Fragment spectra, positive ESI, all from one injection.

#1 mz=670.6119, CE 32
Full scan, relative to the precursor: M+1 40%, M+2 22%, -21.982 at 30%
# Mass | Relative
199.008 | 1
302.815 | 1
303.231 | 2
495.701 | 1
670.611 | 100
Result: [M+Na]+ of Cer 42:2;O2, C42H81NO3. Another ion of the same compound would help confirm this. Estimated probability 0.93. Observed at 17.7 min.
Annotated peaks: 303.231 C20H31O2+; 670.611 precursor

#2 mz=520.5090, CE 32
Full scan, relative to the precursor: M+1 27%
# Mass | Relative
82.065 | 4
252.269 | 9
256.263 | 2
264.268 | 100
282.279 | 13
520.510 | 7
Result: Composition C34H66NO2+; not identified further. Estimated probability 1.00. Observed at 17.7 min.
Annotated peaks: 82.065 C5H8N+; 252.269 C17H34N+; 264.268 C18H34N+; 282.279 C18H36NO+; 520.510 precursor

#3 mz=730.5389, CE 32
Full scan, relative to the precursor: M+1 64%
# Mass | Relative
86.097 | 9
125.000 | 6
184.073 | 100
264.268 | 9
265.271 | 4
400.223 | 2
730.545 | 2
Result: Level 3: PC 32:2 | C40H76NO8P | [M+H]+. Sum composition; the individual chains are not resolved. Observed at 17.7 min.
Annotated peaks: 86.097 C5H12N+; 125.000 C2H6O4P+; 184.073 C5H15NO4P+; 264.268 C18H34N+; 730.545 precursor

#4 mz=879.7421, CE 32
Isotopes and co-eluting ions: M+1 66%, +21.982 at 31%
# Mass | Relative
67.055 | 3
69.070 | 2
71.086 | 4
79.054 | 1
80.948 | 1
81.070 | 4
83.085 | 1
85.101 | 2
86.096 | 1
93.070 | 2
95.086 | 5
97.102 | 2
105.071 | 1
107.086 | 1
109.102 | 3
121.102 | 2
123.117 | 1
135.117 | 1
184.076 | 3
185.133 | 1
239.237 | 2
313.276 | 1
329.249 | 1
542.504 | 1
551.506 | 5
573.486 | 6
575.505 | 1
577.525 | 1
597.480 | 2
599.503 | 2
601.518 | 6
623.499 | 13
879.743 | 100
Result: Likely formula C55H100O6 ([M+Na]+, ion C55H100NaO6+). Estimated probability 0.95. Observed at 17.8 min.
Annotated peaks: 67.055 C5H7+; 69.070 C5H9+; 71.086 C5H11+; 79.054 C6H7+; 81.070 C6H9+; 83.085 C6H11+; 85.101 C6H13+; 93.070 C7H9+; 95.086 C7H11+; 97.102 C7H13+; 105.071 C8H9+; 107.086 C8H11+; 109.102 C8H13+; 121.102 C9H13+; 123.117 C9H15+; 135.117 C10H15+; 185.133 C14H17+; 239.237 C16H31O+; 329.249 C22H33O2+; 551.506 C35H67O4+; 573.486 C35H66NaO4+; 575.505 C37H67O4+; 623.499 C39H68NaO4+; 879.743 precursor

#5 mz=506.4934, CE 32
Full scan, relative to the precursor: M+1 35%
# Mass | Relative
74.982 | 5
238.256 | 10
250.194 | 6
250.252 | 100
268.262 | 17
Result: Likely formula C33H65NO3 ([M+H-H2O]+, ion C33H64NO2+). Class: Sphingolipids. Estimated probability 0.98. Observed at 18.0 min.
Annotated peaks: 250.252 C17H32N+

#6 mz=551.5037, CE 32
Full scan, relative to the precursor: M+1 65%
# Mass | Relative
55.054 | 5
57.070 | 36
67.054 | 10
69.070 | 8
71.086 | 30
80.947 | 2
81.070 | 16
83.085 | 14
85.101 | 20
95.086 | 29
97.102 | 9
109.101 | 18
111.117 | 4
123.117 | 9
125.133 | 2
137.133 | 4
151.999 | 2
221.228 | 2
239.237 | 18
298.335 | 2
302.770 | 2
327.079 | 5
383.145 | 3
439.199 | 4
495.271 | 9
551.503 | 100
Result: Composition C35H67O4+; not identified further. Class: Glycerolipids. Estimated probability 1.00. Observed at 18.0 min.
Annotated peaks: 55.054 C4H7+; 57.070 C4H9+; 67.054 C5H7+; 69.070 C5H9+; 71.086 C5H11+; 81.070 C6H9+; 83.085 C6H11+; 85.101 C6H13+; 95.086 C7H11+; 97.102 C7H13+; 109.101 C8H13+; 111.117 C8H15+; 123.117 C9H15+; 125.133 C9H17+; 137.133 C10H17+; 239.237 C16H31O+; 551.503 precursor

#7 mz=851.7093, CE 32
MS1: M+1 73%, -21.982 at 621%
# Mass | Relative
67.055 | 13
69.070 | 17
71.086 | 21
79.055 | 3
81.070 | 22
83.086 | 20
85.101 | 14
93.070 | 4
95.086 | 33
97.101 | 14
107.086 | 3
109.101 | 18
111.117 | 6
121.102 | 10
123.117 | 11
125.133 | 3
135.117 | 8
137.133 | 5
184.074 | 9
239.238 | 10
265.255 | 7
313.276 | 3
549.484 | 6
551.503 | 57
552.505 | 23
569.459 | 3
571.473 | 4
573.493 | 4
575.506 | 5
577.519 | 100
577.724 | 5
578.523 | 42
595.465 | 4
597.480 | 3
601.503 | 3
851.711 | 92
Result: Likely formula C53H96O6 ([M+Na]+, ion C53H96NaO6+). Estimated probability 0.91. Observed at 18.0 min.
Annotated peaks: 67.055 C5H7+; 69.070 C5H9+; 71.086 C5H11+; 81.070 C6H9+; 83.086 C6H11+; 85.101 C6H13+; 93.070 C7H9+; 95.086 C7H11+; 97.101 C7H13+; 109.101 C8H13+; 111.117 C8H15+; 121.102 C9H13+; 123.117 C9H15+; 135.117 C10H15+; 137.133 C10H17+; 549.484 C33H66NaO4+; 571.473 C37H63O4+; 577.519 C37H69O4+; 851.711 precursor

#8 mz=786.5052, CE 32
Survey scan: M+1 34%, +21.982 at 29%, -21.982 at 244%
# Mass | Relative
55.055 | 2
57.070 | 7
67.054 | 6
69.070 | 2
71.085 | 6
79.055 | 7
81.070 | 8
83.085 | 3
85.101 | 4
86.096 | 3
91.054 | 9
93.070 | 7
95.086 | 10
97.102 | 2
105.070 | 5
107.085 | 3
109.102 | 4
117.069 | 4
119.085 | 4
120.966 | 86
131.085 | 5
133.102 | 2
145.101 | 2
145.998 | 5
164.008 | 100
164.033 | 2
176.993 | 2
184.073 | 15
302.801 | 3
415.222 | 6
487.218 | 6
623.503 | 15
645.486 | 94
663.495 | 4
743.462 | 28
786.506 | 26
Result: Composition C43H74NNaO8P+; not identified further. Estimated probability 0.92. Observed at 18.1 min.
Annotated peaks: 57.070 C4H9+; 67.054 C5H7+; 71.085 C5H11+; 79.055 C6H7+; 81.070 C6H9+; 85.101 C6H13+; 91.054 C7H7+; 93.070 C7H9+; 95.086 C7H11+; 105.070 C8H9+; 109.102 C8H13+; 117.069 C9H9+; 131.085 C10H11+; 145.998 C2H6NNaO3P+; 164.008 C2H8NNaO4P+; 415.222 C19H37NaO6P+; 645.486 C41H66NaO4+; 743.462 C41H69NaO8P+; 786.506 precursor

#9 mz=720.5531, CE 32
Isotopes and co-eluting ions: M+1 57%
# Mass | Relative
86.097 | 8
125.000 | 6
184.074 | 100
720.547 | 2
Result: phosphatidylcholine; PC 31:0; C39H78NO8P; [M+H]+. Observed at 18.2 min.
Annotated peaks: 86.097 C5H12N+; 125.000 C2H6O4P+; 184.074 C5H15NO4P+; 720.547 precursor

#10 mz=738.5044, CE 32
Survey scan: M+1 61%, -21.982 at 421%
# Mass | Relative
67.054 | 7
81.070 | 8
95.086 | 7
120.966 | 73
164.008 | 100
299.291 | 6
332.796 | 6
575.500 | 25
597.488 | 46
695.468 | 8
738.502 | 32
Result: Likely formula C39H74NO8P ([M+Na]+, ion C39H74NNaO8P+). Estimated probability 0.92. Observed at 18.2 min.
Annotated peaks: 67.054 C5H7+; 81.070 C6H9+; 95.086 C7H11+; 164.008 C2H8NNaO4P+; 575.500 C35H68NaO4+; 738.502 precursor

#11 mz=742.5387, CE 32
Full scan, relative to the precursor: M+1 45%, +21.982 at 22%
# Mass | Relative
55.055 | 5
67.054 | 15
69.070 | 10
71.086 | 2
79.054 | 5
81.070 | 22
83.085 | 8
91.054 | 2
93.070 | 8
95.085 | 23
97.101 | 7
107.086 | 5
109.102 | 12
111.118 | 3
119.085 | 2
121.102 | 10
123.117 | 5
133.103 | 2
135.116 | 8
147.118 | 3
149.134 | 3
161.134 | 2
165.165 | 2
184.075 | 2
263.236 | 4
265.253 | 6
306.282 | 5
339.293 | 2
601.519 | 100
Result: [M+H]+ of PE 36:3, C41H76NO8P (rule-based lipid annotation). Observed at 18.3 min.
Annotated peaks: 55.055 C4H7+; 67.054 C5H7+; 69.070 C5H9+; 79.054 C6H7+; 81.070 C6H9+; 83.085 C6H11+; 93.070 C7H9+; 95.085 C7H11+; 97.101 C7H13+; 107.086 C8H11+; 109.102 C8H13+; 121.102 C9H13+; 123.117 C9H15+; 135.116 C10H15+; 265.253 C18H33O+; 601.519 C39H69O4+

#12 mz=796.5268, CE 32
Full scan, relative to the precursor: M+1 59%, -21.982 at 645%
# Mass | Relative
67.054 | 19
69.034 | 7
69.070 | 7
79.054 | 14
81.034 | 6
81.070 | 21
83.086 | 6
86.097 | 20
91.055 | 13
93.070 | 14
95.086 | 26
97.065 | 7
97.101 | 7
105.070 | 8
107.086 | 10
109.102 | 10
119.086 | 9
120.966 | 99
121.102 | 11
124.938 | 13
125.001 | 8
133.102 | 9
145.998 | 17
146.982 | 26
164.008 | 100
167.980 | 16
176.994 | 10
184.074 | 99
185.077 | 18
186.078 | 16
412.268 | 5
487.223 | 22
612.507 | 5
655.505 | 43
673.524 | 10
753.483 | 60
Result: Composition C45H76NNaO7P+; not identified further. Class: Glycerophospholipids. Estimated probability 0.92. Observed at 18.5 min.
Annotated peaks: 67.054 C5H7+; 69.034 C4H5O+; 69.070 C5H9+; 79.054 C6H7+; 81.034 C5H5O+; 81.070 C6H9+; 83.086 C6H11+; 86.097 C5H12N+; 91.055 C7H7+; 93.070 C7H9+; 95.086 C7H11+; 97.065 C6H9O+; 97.101 C7H13+; 105.070 C8H9+; 107.086 C8H11+; 109.102 C8H13+; 119.086 C9H11+; 145.998 C2H6NNaO3P+; 146.982 C2H5NaO4P+; 164.008 C2H8NNaO4P+; 487.223 C25H37NaO6P+; 655.505 C43H68NaO3+; 753.483 C43H71NaO7P+

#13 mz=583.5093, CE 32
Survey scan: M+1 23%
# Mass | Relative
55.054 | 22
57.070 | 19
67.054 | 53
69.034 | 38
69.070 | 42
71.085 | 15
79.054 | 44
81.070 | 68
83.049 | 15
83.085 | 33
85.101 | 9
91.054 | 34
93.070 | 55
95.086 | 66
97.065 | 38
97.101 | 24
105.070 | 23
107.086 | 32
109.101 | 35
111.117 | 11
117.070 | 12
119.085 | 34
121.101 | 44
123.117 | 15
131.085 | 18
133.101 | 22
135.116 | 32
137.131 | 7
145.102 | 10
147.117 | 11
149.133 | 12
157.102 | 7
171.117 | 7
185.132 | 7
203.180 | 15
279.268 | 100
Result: Best ion formula, uncertain: C39H67O3+. Estimated probability 0.51. Observed at 18.5 min.
Annotated peaks: 55.054 C4H7+; 57.070 C4H9+; 67.054 C5H7+; 69.034 C4H5O+; 69.070 C5H9+; 71.085 C5H11+; 79.054 C6H7+; 81.070 C6H9+; 83.049 C5H7O+; 83.085 C6H11+; 85.101 C6H13+; 91.054 C7H7+; 93.070 C7H9+; 95.086 C7H11+; 97.065 C6H9O+; 97.101 C7H13+; 105.070 C8H9+; 107.086 C8H11+; 109.101 C8H13+; 111.117 C8H15+; 117.070 C9H9+; 119.085 C9H11+; 121.101 C9H13+; 123.117 C9H15+; 131.085 C10H11+; 133.101 C10H13+; 135.116 C10H15+; 145.102 C11H13+; 147.117 C11H15+; 149.133 C11H17+; 157.102 C12H13+; 171.117 C13H15+; 185.132 C14H17+; 203.180 C15H23+; 279.268 C19H35O+

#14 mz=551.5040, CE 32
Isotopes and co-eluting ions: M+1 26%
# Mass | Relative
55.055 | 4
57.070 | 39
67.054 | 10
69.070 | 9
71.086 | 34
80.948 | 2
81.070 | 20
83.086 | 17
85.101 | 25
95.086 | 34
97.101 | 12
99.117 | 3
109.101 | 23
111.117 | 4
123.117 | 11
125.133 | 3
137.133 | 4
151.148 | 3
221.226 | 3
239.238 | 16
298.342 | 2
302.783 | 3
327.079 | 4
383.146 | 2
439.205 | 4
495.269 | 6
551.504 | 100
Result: Composition C35H67O4+; not identified further. Estimated probability 1.00. Observed at 18.5 min.
Annotated peaks: 55.055 C4H7+; 57.070 C4H9+; 67.054 C5H7+; 69.070 C5H9+; 71.086 C5H11+; 81.070 C6H9+; 83.086 C6H11+; 85.101 C6H13+; 95.086 C7H11+; 97.101 C7H13+; 99.117 C7H15+; 109.101 C8H13+; 111.117 C8H15+; 123.117 C9H15+; 125.133 C9H17+; 137.133 C10H17+; 151.148 C11H19+; 221.226 C16H29+; 239.238 C16H31O+; 551.504 precursor

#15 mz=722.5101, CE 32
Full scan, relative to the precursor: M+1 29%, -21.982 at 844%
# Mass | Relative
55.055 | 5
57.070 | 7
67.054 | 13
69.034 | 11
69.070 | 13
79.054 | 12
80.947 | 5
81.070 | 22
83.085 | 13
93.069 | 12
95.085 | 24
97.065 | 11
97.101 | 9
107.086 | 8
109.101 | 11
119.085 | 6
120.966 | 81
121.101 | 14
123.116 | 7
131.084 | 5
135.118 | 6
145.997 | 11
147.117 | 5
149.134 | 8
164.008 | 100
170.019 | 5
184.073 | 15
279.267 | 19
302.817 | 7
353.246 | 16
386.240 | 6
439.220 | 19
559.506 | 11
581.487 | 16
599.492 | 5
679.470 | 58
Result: Composition C39H74NNaO7P+; not identified further. Estimated probability 0.92. Observed at 18.5 min.
Annotated peaks: 55.055 C4H7+; 57.070 C4H9+; 67.054 C5H7+; 69.034 C4H5O+; 69.070 C5H9+; 79.054 C6H7+; 81.070 C6H9+; 83.085 C6H11+; 93.069 C7H9+; 95.085 C7H11+; 97.065 C6H9O+; 97.101 C7H13+; 107.086 C8H11+; 109.101 C8H13+; 119.085 C9H11+; 121.101 C9H13+; 123.116 C9H15+; 135.118 C10H15+; 145.997 C2H6NNaO3P+; 147.117 C11H15+; 164.008 C2H8NNaO4P+; 279.267 C17H36NaO+; 559.506 C35H68NaO3+; 679.470 C37H69NaO7P+

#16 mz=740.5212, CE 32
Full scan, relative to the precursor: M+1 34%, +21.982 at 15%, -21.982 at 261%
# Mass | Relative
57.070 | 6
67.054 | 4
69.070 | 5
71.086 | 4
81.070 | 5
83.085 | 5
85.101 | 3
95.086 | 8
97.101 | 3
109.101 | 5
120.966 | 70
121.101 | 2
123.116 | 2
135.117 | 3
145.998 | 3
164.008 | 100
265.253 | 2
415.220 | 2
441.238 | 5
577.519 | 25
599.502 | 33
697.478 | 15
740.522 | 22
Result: Likely formula C39H76NO8P ([M+Na]+, ion C39H76NNaO8P+). Estimated probability 0.91. Observed at 18.6 min.
Annotated peaks: 57.070 C4H9+; 69.070 C5H9+; 71.086 C5H11+; 81.070 C6H9+; 83.085 C6H11+; 95.086 C7H11+; 109.101 C8H13+; 164.008 C2H8NNaO4P+; 441.238 C21H39NaO6P+; 599.502 C37H68NaO4+; 697.478 C37H71NaO8P+; 740.522 precursor

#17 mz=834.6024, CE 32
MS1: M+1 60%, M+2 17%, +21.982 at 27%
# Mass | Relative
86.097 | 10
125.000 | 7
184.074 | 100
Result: [M+H]+ of PC 40:6, C48H84NO8P. Estimated probability 0.98. Observed at 18.7 min.
Annotated peaks: 86.097 C5H12N+; 125.000 C2H6O4P+; 184.074 C5H15NO4P+

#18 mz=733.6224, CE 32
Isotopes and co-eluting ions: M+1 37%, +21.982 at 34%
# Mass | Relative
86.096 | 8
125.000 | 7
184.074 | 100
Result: Likely formula C41H85N2O6P ([M+H]+, ion C41H86N2O6P+). Estimated probability 0.91. Observed at 18.7 min.
Annotated peaks: 86.096 C5H12N+; 125.000 C2H6O4P+; 184.074 C5H15NO4P+

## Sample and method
Organism or sample type: Homo sapiens
MS platform: Thermo Q Exactive HF-X Orbitrap
Study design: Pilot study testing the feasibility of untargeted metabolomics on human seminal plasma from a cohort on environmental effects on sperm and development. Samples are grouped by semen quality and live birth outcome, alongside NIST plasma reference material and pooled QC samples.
This injection: birth outcome: Not-live birth; clinical group: normal semen quality; material: seminal plasma; seminal quality: NSQ; chromatography: Reversed phase; Acquity UPLC HSS T3 C18 (100 x 2.1mm, 1.8um)
Project: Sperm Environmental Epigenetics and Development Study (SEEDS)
